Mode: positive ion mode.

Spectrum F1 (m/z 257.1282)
- pic 82.0655 intensité 27 [C5H8N+ (loss of C10H9NO2)]
- pic 91.0545 intensité 27 [C7H7+ (loss of C8H10N2O2)]
- pic 117.0574 intensité 4
- pic 128.0708 intensité 4 [C6H10NO2+ (loss of C9H7N)]
- pic 137.0706 intensité 7 [C7H9N2O+ (loss of C8H8O)]
- pic 138.0786 intensité 18 [C7H10N2O+•]
- pic 166.0733 intensité 16 [C8H10N2O2+•]
- pic 172.1117 intensité 5 [C12H14N+ (loss of C3H3NO2)]
- pic 174.1273 intensité 5 [C12H16N+ (loss of C3HNO2)]
- pic 183.0634 intensité 3
- pic 184.1115 intensité 4
- pic 201.1382 intensité 40 [C13H17N2+ (loss of C2O2)]
- pic 211.1229 intensité 4 [C14H15N2+ (loss of CH2O2)]
- pic 212.1069 intensité 6 [C14H14NO+ (loss of CH3NO)]
- pic 223.1802 intensité 3
- pic 229.1068 intensité 3
- pic 229.1332 intensité 100 [C14H17N2O+ (loss of CO)]
- pic 229.1593 intensité 3
- pic 257.1287 intensité 34 [precursor]
Annotation: The ion is C15H17N2O2+. Retention time: 2.6 min.

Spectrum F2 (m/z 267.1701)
- pic 70.0657 intensité 17 [C4H8N+ (loss of C10H15NO3)]
- pic 86.0604 intensité 4
- pic 142.1225 intensité 100 [C8H16NO+ (loss of C6H7NO2)]
- pic 166.1223 intensité 4 [C10H16NO+ (loss of C4H7NO2)]
- pic 219.7442 intensité 3
- pic 267.1728 intensité 21 [precursor]
Annotation: Likely formula C14H22N2O3 ([M+H]+, ion C14H23N2O3+). Retention time: 2.4 min.

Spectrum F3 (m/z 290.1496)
- pic 71.0861 intensité 4
- pic 72.0811 intensité 3
- pic 82.0655 intensité 7 [C5H8N+]
- pic 85.0402 intensité 5 [C3H5N2O+]
- pic 94.0652 intensité 8 [C6H8N+ (loss of C9H12N2O3)]
- pic 99.0920 intensité 16 [C5H11N2+ (loss of C10H9NO3)]
- pic 121.0650 intensité 4
- pic 127.0866 intensité 100 [C6H11N2O+ (loss of C9H9NO2)]
- pic 146.0594 intensité 5 [C9H8NO+ (loss of C6H12N2O2)]
- pic 155.0813 intensité 30 [C7H11N2O2+ (loss of C8H9NO)]
- pic 174.0548 intensité 14 [C10H8NO2+ (loss of C5H12N2O)]
- pic 191.9716 intensité 4
- pic 197.0713 intensité 4 [C12H9N2O+ (loss of C3H11NO2)]
- pic 197.0919 intensité 77 [C9H13N2O3+ (loss of C6H7N)]
- pic 223.1860 intensité 5
Annotation: Likely formula C15H19N3O3 ([M+H]+, ion C15H20N3O3+). Retention time: 2.5 min.

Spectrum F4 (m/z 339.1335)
- pic 55.0182 intensité 3
- pic 118.0653 intensité 10 [C8H8N+]
- pic 130.0651 intensité 8 [C9H8N+]
- pic 132.0444 intensité 18 [C8H6NO+]
- pic 132.0805 intensité 7 [C9H10N+]
- pic 134.0601 intensité 9 [C8H8NO+]
- pic 144.0803 intensité 3
- pic 146.0600 intensité 9 [C9H8NO+ (loss of C10H11NO3)]
- pic 159.0679 intensité 3
- pic 160.0755 intensité 39 [C10H10NO+ (loss of C9H9NO3)]
- pic 170.0600 intensité 20 [C11H8NO+ (loss of C8H11NO3)]
- pic 172.0753 intensité 8 [C11H10NO+ (loss of C8H9NO3)]
- pic 188.0704 intensité 100 [C11H10NO2+ (loss of C8H9NO2)]
- pic 190.0855 intensité 4 [C11H12NO2+ (loss of C8H7NO2)]
- pic 218.9715 intensité 8
- pic 261.1012 intensité 5
- pic 303.3248 intensité 3
Annotation: Likely formula C19H18N2O4 ([M+H]+, ion C19H19N2O4+). Retention time: 2.7 min.

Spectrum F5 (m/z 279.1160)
- pic 84.0448 intensité 6 [C4H6NO+ (loss of C10H13NOS)]
- pic 91.0546 intensité 15 [C7H7+ (loss of C7H12N2O2S)]
- pic 120.0809 intensité 5 [C8H10N+ (loss of C6H9NO2S)]
- pic 130.0651 intensité 6 [C9H8N+ (loss of C5H11NO2S)]
- pic 175.0864 intensité 17 [C10H11N2O+ (loss of C4H8OS)]
- pic 186.0911 intensité 9 [C12H12NO+ (loss of C2H7NOS)]
- pic 203.1176 intensité 18 [C12H15N2O+ (loss of C2H4OS)]
- pic 231.1124 intensité 100 [C13H15N2O2+ (loss of CH4S)]
Annotation: Likely formula C14H18N2O2S ([M+H]+, ion C14H19N2O2S+). Retention time: 2.4 min.
Possible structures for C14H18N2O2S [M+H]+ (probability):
  3-benzyl-6-(2-methylsulfanylethyl)piperazine-2,5-dione, CSCCC1NC(=O)C(Cc2ccccc2)NC1=O (in silico): 0.21
  none of these: 0.79

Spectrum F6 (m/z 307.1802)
- pic 93.0699 intensité 5 [C7H9+]
- pic 121.0649 intensité 69 [C8H9O+ (loss of C12H14N2)]
- pic 187.1229 intensité 84 [C12H15N2+ (loss of C8H8O)]
- pic 221.2583 intensité 4
- pic 307.1802 intensité 100 [precursor]
Annotation: The ion is C20H23N2O+. Retention time: 2.5 min.

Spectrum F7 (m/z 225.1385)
- pic 59.0496 intensité 1
- pic 95.0857 intensité 1 [C7H11+ (loss of C8H6N2)]
- pic 182.0837 intensité 13 [C12H10N2+•]
- pic 183.0916 intensité 1 [C12H11N2+ (loss of C3H6)]
- pic 222.9989 intensité 1
- pic 225.1384 intensité 100 [precursor]
Annotation: Likely formula C15H16N2 ([M+H]+, ion C15H17N2+). Retention time: 2.5 min.
Possible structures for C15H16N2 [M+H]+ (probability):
  1-butyl-9H-pyrido[3,4-b]indole, CCCCc1nccc2c1[nH]c1ccccc12: 0.22
  1-(2-methylpropyl)-9H-pyrido[3,4-b]indole, CC(C)Cc1nccc2c1[nH]c1ccccc12: 0.17
  Marinoquinoline B, CC(C)Cc1nc2ccccc2c2cc[nH]c12: 0.06
  none of these: 0.55

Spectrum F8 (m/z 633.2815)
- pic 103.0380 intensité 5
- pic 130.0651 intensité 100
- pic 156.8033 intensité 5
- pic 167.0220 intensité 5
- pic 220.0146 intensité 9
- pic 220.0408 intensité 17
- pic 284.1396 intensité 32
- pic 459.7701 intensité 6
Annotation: Not annotated. Retention time: 2.3 min.

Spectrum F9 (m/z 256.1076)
- pic 85.0399 intensité 8 [C3H5N2O+ (loss of C11H9NO)]
- pic 113.0348 intensité 11 [C4H5N2O2+ (loss of C10H9N)]
- pic 130.0652 intensité 22 [C9H8N+ (loss of C5H6N2O2)]
- pic 143.0727 intensité 29 [C10H9N+•]
- pic 144.0807 intensité 81 [C10H10N+ (loss of C4H4N2O2)]
- pic 154.0648 intensité 35 [C11H8N+ (loss of C3H6N2O2)]
- pic 156.0802 intensité 6 [C11H10N+ (loss of C3H4N2O2)]
- pic 171.0916 intensité 8 [C11H11N2+ (loss of C3H3NO2)]
- pic 182.0599 intensité 100 [C12H8NO+ (loss of C2H6N2O)]
- pic 183.0921 intensité 4
- pic 199.0860 intensité 6 [C12H11N2O+ (loss of C2H3NO)]
- pic 211.0860 intensité 19 [C13H11N2O+ (loss of CH3NO)]
- pic 220.1475 intensité 18
- pic 239.0808 intensité 12 [C14H11N2O2+ (loss of NH3)]
- pic 256.1084 intensité 42 [precursor]
Annotation: Likely formula C14H13N3O2 ([M+H]+, ion C14H14N3O2+). Retention time: 2.6 min.
Possible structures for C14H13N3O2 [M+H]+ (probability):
  O=C1NCC(=O)N2Cc3[nH]c4ccccc4c3CC12: 0.44
  none of these: 0.56

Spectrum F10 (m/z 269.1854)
- pic 61.0290 intensité 5 [C2H5O2+]
- pic 123.0916 intensité 7 [C7H11N2+ (loss of C7H14O3)]
- pic 135.0915 intensité 5 [C8H11N2+ (loss of C6H14O3)]
- pic 148.1000 intensité 5
- pic 178.1451 intensité 3
- pic 179.1540 intensité 18 [C11H19N2+ (loss of C3H6O3)]
- pic 191.1541 intensité 35 [C12H19N2+ (loss of C2H6O3)]
- pic 195.1109 intensité 2
- pic 203.1541 intensité 5 [C13H19N2+ (loss of CH6O3)]
- pic 205.1696 intensité 18 [C13H21N2+ (loss of CH2O2 + H2O)]
- pic 207.1499 intensité 6 [C12H19N2O+ (loss of C2H6O2)]
- pic 213.1230 intensité 33 [C10H17N2O3+ (loss of C4H8)]
- pic 221.1640 intensité 9 [C13H21N2O+ (loss of CH4O2)]
- pic 223.1837 intensité 4
- pic 223.2057 intensité 2
- pic 233.1645 intensité 55 [C14H21N2O+ (loss of 2 H2O)]
- pic 241.1336 intensité 3
- pic 251.1750 intensité 31 [C14H23N2O2+ (loss of H2O)]
- pic 269.1855 intensité 100 [precursor]
Annotation: Likely formula C14H24N2O3 ([M+H]+, ion C14H25N2O3+). Retention time: 2.7 min.

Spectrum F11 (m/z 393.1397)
- pic 170.8135 intensité 6
- pic 202.0964 intensité 20
- pic 218.2659 intensité 6
- pic 218.8241 intensité 46
- pic 230.0915 intensité 11
- pic 245.0919 intensité 9 [C13H13N2O3+ (loss of C4H8N2O4)]
- pic 255.0769 intensité 11 [C14H11N2O3+ (loss of C3H10N2O4)]
- pic 258.0749 intensité 17 [C12H10N4O3+•]
- pic 260.0886 intensité 28 [C9H14N3O6+ (loss of C8H7NO)]
- pic 273.0977 intensité 100
- pic 303.3194 intensité 12
- pic 376.1152 intensité 11 [C17H18N3O7+ (loss of NH3)]
- pic 378.1150 intensité 20
- pic 393.1402 intensité 46 [precursor]
Annotation: Likely formula C17H20N4O7 ([M+H]+, ion C17H21N4O7+). Retention time: 2.3 min.
Possible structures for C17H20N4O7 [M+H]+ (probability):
  Cc1cc2nc3c(=O)[nH]c(=O)nc-3n(CC(O)C(O)C(O)CO)c2cc1CO: 0.18
  COc1cc2c(cc1C)nc1c(=O)[nH]c(=O)nc-1n2CC(O)C(O)C(O)CO: 0.14
  Cc1cc2n(CC(O)C(O)C(O)CO)c3[nH]c(=O)[nH]c(=O)c3nc-2c(=O)c1C: 0.08
  Cc1cc2c(cc1C)N(CC(O)C(O)C(O)CO)C1=NC(=O)[NH+]([O-])C(=O)C1=N2: 0.05
  none of these: 0.55

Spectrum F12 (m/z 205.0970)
- pic 67.0544 intensité 4
- pic 73.0400 intensité 4 [C2H5N2O+ (loss of C9H8O)]
- pic 82.0290 intensité 4
- pic 85.0399 intensité 4
- pic 91.0544 intensité 5 [C7H7+ (loss of C4H6N2O2)]
- pic 94.0654 intensité 16 [C6H8N+ (loss of C5H5NO2)]
- pic 105.0703 intensité 5 [C8H9+ (loss of C3H4N2O2)]
- pic 113.0345 intensité 18 [C4H5N2O2+ (loss of C7H8)]
- pic 114.0425 intensité 100
- pic 117.0688 intensité 3
- pic 120.0807 intensité 41 [C8H10N+ (loss of C3H3NO2)]
- pic 131.0486 intensité 4 [C9H7O+ (loss of C2H6N2O)]
- pic 132.0806 intensité 7 [C9H10N+ (loss of C2H3NO2)]
- pic 149.0708 intensité 12 [C8H9N2O+ (loss of C3H4O)]
- pic 159.0550 intensité 7 [C9H7N2O+ (loss of C2H6O)]
- pic 163.0863 intensité 18 [C9H11N2O+ (loss of C2H2O)]
- pic 177.1025 intensité 14 [C10H13N2O+ (loss of CO)]
- pic 177.1385 intensité 6
- pic 187.0864 intensité 61 [C11H11N2O+ (loss of H2O)]
- pic 205.0968 intensité 53 [precursor]
Annotation: The ion is C11H13N2O2+. Retention time: 2.3 min.

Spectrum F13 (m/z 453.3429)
- pic 86.0968 intensité 58 [C5H12N+]
- pic 114.0914 intensité 6 [C6H12NO+]
- pic 154.1590 intensité 7 [C10H20N+]
- pic 182.1539 intensité 22 [C11H20NO+]
- pic 199.1803 intensité 8 [C11H23N2O+]
- pic 219.2080 intensité 6
- pic 227.1751 intensité 100 [C12H23N2O2+]
Annotation: The ion is C24H45N4O4+. Retention time: 2.8 min.

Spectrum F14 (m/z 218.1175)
- pic 80.0500 intensité 12 [C5H6N+ (loss of C8H10O2)]
- pic 86.0601 intensité 4 [C4H8NO+ (loss of C9H8O)]
- pic 93.0702 intensité 4
- pic 94.0652 intensité 5 [C6H8N+ (loss of C7H8O2)]
- pic 98.0606 intensité 8 [C5H8NO+ (loss of C8H8O)]
- pic 121.0649 intensité 100 [C8H9O+ (loss of C5H7NO)]
- pic 133.0643 intensité 5 [C9H9O+ (loss of C4H7NO)]
- pic 188.1070 intensité 20 [C12H14NO+ (loss of CH2O)]
- pic 200.1069 intensité 36 [C13H14NO+ (loss of H2O)]
- pic 203.0765 intensité 5
- pic 218.1197 intensité 16 [precursor]
Annotation: Likely formula C13H15NO2 ([M+H]+, ion C13H16NO2+). Retention time: 2.7 min.
Possible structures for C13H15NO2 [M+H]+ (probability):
  OCc1cccn1CCc1ccc(O)cc1 (in silico): 0.14
  [4-[[3-(hydroxymethyl)pyrrol-1-yl]methyl]phenyl]methanol, OCc1ccc(Cn2ccc(CO)c2)cc1: 0.05
  none of these: 0.81

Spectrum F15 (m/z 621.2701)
- pic 107.0493 intensité 26 [C7H7O+]
- pic 114.0426 intensité 4
- pic 120.0809 intensité 78 [C8H10N+]
- pic 136.0756 intensité 100 [C8H10NO+]
- pic 177.1023 intensité 3
- pic 205.0970 intensité 20 [C11H13N2O2+]
- pic 238.1222 intensité 14 [C16H16NO+]
- pic 283.1439 intensité 24 [C17H19N2O2+]
- pic 311.1385 intensité 88 [C18H19N2O3+]
Annotation: The ion is C36H37N4O6+. Retention time: 2.4 min.

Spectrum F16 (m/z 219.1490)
- pic 72.0813 intensité 25 [C4H10N+ (loss of C9H9NO)]
- pic 105.0701 intensité 4 [C8H9+ (loss of C5H10N2O)]
- pic 117.0700 intensité 6 [C9H9+ (loss of C4H10N2O)]
- pic 120.0809 intensité 49 [C8H10N+ (loss of C5H9NO)]
- pic 129.0699 intensité 3
- pic 157.1011 intensité 5 [C12H13+ (loss of CH6N2O)]
- pic 174.1276 intensité 100 [C12H16N+ (loss of CH3NO)]
- pic 201.1020 intensité 3
- pic 219.1488 intensité 10 [precursor]
Annotation: The ion is C13H19N2O+. Class: Carboxylic acids and derivatives. Retention time: 2.5 min.
Possible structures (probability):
  3-benzyl-6,6-dimethylpiperazin-2-one, CC1(C)CNC(Cc2ccccc2)C(=O)N1 as [M+H]+: 0.15
  2-[(2-hydroxy-2-phenylethyl)amino]-3-methylbutanamide, CC(C)C(NCC(O)c1ccccc1)C(N)=O as [M+H-H2O]+: 0.04
  none of these: 0.81

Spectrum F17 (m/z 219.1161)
- pic 71.0496 intensité 17 [C4H7O+ (loss of C5H12N2OS)]
- pic 72.0450 intensité 13 [C3H6NO+ (loss of C6H13NOS)]
- pic 72.0813 intensité 37 [C4H10N+ (loss of C5H9NO2S)]
- pic 78.0376 intensité 8 [C2H8NS+ (loss of C7H11NO2)]
- pic 100.0760 intensité 17 [C5H10NO+ (loss of C4H9NOS)]
- pic 102.0375 intensité 8 [C4H8NS+ (loss of C5H11NO2)]
- pic 114.0373 intensité 6 [C5H8NS+ (loss of C4H11NO2)]
- pic 117.0698 intensité 3
- pic 120.0475 intensité 3
- pic 120.0809 intensité 14 [C8H10N+ (loss of CH9NO2S)]
- pic 131.0520 intensité 4 [C6H11OS+ (loss of C3H8N2O)]
- pic 131.0633 intensité 4 [C5H11N2S+ (loss of C4H8O2)]
- pic 132.0476 intensité 17 [C5H10NOS+ (loss of C4H9NO)]
- pic 142.0862 intensité 100 [C7H12NO2+ (loss of C2H7NS)]
- pic 148.0781 intensité 3
- pic 149.0741 intensité 22 [C5H13N2OS+ (loss of C4H6O)]
- pic 174.1275 intensité 25
- pic 203.1435 intensité 4
- pic 219.1165 intensité 11 [precursor]
Annotation: The ion is C9H19N2O2S+. Retention time: 2.6 min.

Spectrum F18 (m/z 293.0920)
- pic 52.0280 intensité 4
- pic 105.0695 intensité 9
- pic 121.0645 intensité 6
- pic 149.0226 intensité 9 [C8H5O3+ (loss of C9H8N2)]
- pic 189.0650 intensité 9 [C10H9N2O2+ (loss of C7H4O)]
- pic 190.0504 intensité 23 [C10H8NO3+ (loss of C7H5N)]
- pic 217.0605 intensité 30 [C11H9N2O3+ (loss of C6H4)]
- pic 223.1892 intensité 8
- pic 245.0925 intensité 23
- pic 247.0873 intensité 6 [C16H11N2O+ (loss of CH2O2)]
- pic 264.8091 intensité 5
- pic 275.0812 intensité 50 [C17H11N2O2+ (loss of H2O)]
- pic 293.0917 intensité 100 [precursor]
Annotation: Likely formula C17H12N2O3 ([M+H]+, ion C17H13N2O3+). Retention time: 2.5 min.
Possible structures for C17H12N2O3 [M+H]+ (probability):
  3-hydroxy-4-phenyldiazenylnaphthalene-2-carboxylic acid, O=C(O)c1cc2ccccc2c(N=Nc2ccccc2)c1O: 0.16
  none of these: 0.84

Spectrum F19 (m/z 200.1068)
- pic 56.9361 intensité 3
- pic 72.0452 intensité 3 [C3H6NO+ (loss of C10H8)]
- pic 74.0969 intensité 24
- pic 75.1002 intensité 12
- pic 80.0499 intensité 19 [C5H6N+ (loss of C8H8O)]
- pic 86.0968 intensité 3
- pic 93.0703 intensité 3 [C7H9+ (loss of C6H5NO)]
- pic 94.0651 intensité 7 [C6H8N+ (loss of C7H6O)]
- pic 100.0761 intensité 8 [C5H10NO+ (loss of C8H4)]
- pic 101.0791 intensité 7
- pic 101.9912 intensité 3
- pic 107.0493 intensité 11 [C7H7O+ (loss of C6H7N)]
- pic 121.0648 intensité 58 [C8H9O+ (loss of C5H5N)]
- pic 133.0650 intensité 4 [C9H9O+ (loss of C4H5N)]
- pic 146.9607 intensité 3
- pic 155.1623 intensité 12
- pic 185.0839 intensité 4
- pic 194.9432 intensité 7
- pic 198.0912 intensité 4
- pic 200.1068 intensité 100 [precursor]
Annotation: The ion is C13H14NO+. Retention time: 2.7 min.

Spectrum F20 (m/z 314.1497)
- pic 69.0705 intensité 6 [C5H9+]
- pic 85.0890 intensité 8
- pic 86.0970 intensité 19 [C5H12N+]
- pic 125.0712 intensité 8 [C6H9N2O+ (loss of C11H11NO2)]
- pic 130.0650 intensité 11 [C9H8N+ (loss of C8H12N2O3)]
- pic 132.0446 intensité 37 [C8H6NO+ (loss of C9H14N2O2)]
- pic 145.0760 intensité 28 [C9H9N2+ (loss of C8H11NO3)]
- pic 146.0599 intensité 100 [C9H8NO+ (loss of C8H12N2O2)]
- pic 153.1019 intensité 12 [C8H13N2O+ (loss of C9H7NO2)]
- pic 156.0812 intensité 10 [C11H10N+ (loss of C6H10N2O3)]
- pic 157.0762 intensité 6 [C10H9N2+ (loss of C7H11NO3)]
- pic 158.0604 intensité 11 [C10H8NO+ (loss of C7H12N2O2)]
- pic 173.0711 intensité 46 [C10H9N2O+ (loss of C7H11NO2)]
- pic 195.0766 intensité 14 [C9H11N2O3+ (loss of C8H9N)]
- pic 201.0657 intensité 10 [C11H9N2O2+ (loss of C6H11NO)]
- pic 241.1339 intensité 18 [C15H17N2O+ (loss of C2H3NO2)]
- pic 268.1445 intensité 13 [C16H18N3O+ (loss of CH2O2)]
- pic 269.1291 intensité 20 [C16H17N2O2+ (loss of CH3NO)]
- pic 286.1543 intensité 17 [C16H20N3O2+ (loss of CO)]
- pic 296.1407 intensité 7
- pic 303.3220 intensité 7
- pic 314.1486 intensité 13 [precursor]
Annotation: The ion is C17H20N3O3+. Retention time: 2.5 min.

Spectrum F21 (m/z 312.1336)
- pic 81.9206 intensité 3
- pic 82.0655 intensité 5 [C5H8N+]
- pic 84.0809 intensité 12 [C5H10N+]
- pic 129.1026 intensité 21
- pic 130.0650 intensité 14 [C9H8N+ (loss of C8H10N2O3)]
- pic 139.0859 intensité 4
- pic 146.0598 intensité 6 [C9H8NO+ (loss of C8H10N2O2)]
- pic 151.0864 intensité 29 [C8H11N2O+ (loss of C9H7NO2)]
- pic 152.0944 intensité 5
- pic 167.0813 intensité 26 [C8H11N2O2+ (loss of C9H7NO)]
- pic 179.0812 intensité 100 [C9H11N2O2+ (loss of C8H7NO)]
- pic 181.0759 intensité 7 [C12H9N2+ (loss of C5H9NO3)]
- pic 223.1952 intensité 6
- pic 238.1352 intensité 6
- pic 266.1259 intensité 5
- pic 273.9359 intensité 4
- pic 284.1404 intensité 6 [C16H18N3O2+ (loss of CO)]
- pic 294.1236 intensité 68 [C17H16N3O2+ (loss of H2O)]
- pic 312.1325 intensité 14 [precursor]
Annotation: Likely formula C17H17N3O3 ([M+H]+, ion C17H18N3O3+). Retention time: 2.5 min.

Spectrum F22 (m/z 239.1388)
- pic 57.0705 intensité 15 [C4H9+ (loss of C8H10N2O3)]
- pic 122.0084 intensité 3
- pic 127.0866 intensité 100 [C6H11N2O+ (loss of C6H8O2)]
- pic 160.0994 intensité 4
- pic 165.1390 intensité 14 [C10H17N2+ (loss of C2H2O3)]
- pic 177.1386 intensité 6 [C11H17N2+ (loss of CH2O3)]
- pic 203.1543 intensité 11
- pic 211.1433 intensité 5 [C11H19N2O2+ (loss of CO)]
- pic 221.1649 intensité 35
- pic 223.1866 intensité 7
- pic 239.1387 intensité 53 [precursor]
Annotation: The ion is C12H19N2O3+. Retention time: 2.5 min.

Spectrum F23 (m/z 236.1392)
- pic 152.0817 intensité 5 [C7H10N3O+ (loss of C5H8O)]
- pic 180.0766 intensité 100 [C8H10N3O2+ (loss of C4H8)]
- pic 194.0924 intensité 13 [C9H12N3O2+ (loss of C3H6)]
- pic 236.1393 intensité 64 [precursor]
Annotation: The ion is C12H18N3O2+. Retention time: 2.4 min.

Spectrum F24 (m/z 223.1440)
- pic 82.0655 intensité 27 [C5H8N+ (loss of C7H11NO2)]
- pic 128.0706 intensité 5 [C6H10NO2+ (loss of C6H9N)]
- pic 138.1275 intensité 5 [C9H16N+ (loss of C3H3NO2)]
- pic 139.0865 intensité 4
- pic 167.1540 intensité 27 [C10H19N2+ (loss of C2O2)]
- pic 195.1489 intensité 100 [C11H19N2O+ (loss of CO)]
- pic 223.1438 intensité 26 [precursor]
Annotation: The ion is C12H19N2O2+. Retention time: 2.6 min.

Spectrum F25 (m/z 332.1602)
- pic 74.0968 intensité 3
- pic 86.0968 intensité 14 [C5H12N+]
- pic 132.0444 intensité 21 [C8H6NO+]
- pic 141.1024 intensité 4
- pic 145.0762 intensité 11 [C9H9N2+ (loss of C8H13NO4)]
- pic 146.0600 intensité 100 [C9H8NO+ (loss of C8H14N2O3)]
- pic 153.1022 intensité 5 [C8H13N2O+ (loss of C9H9NO3)]
- pic 157.0755 intensité 4 [C10H9N2+ (loss of C7H13NO4)]
- pic 158.0602 intensité 5 [C10H8NO+ (loss of C7H14N2O3)]
- pic 173.0707 intensité 18 [C10H9N2O+ (loss of C7H13NO3)]
- pic 201.0653 intensité 7 [C11H9N2O2+ (loss of C6H13NO2)]
- pic 240.1493 intensité 3
- pic 241.1332 intensité 8 [C15H17N2O+ (loss of C2H5NO3)]
- pic 268.1436 intensité 5 [C16H18N3O+ (loss of CH2O2 + H2O)]
- pic 269.1285 intensité 10 [C16H17N2O2+ (loss of CH5NO2)]
- pic 286.1552 intensité 13 [C16H20N3O2+ (loss of CH2O2)]
- pic 314.1497 intensité 11 [C17H20N3O3+ (loss of H2O)]
Annotation: Likely formula C17H21N3O4 ([M+H]+, ion C17H22N3O4+). Retention time: 2.5 min.
Possible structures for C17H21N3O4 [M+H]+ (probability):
  CC(C)CC1NC(=O)C2CC3(O)c4ccccc4NC3ON2C1=O (in silico): 0.06
  CC(C)CC1NC(=O)C2(O)CC3(O)c4ccccc4NC3N2C1=O (in silico): 0.05
  none of these: 0.89

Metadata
Sample origin: Pseudomonas donghuensis
MS platform: Q Exactive HF
Strain: SVBP6
Project: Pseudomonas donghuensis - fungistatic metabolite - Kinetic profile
Keywords: Natural compounds, rhizobacteria, Membrane protein
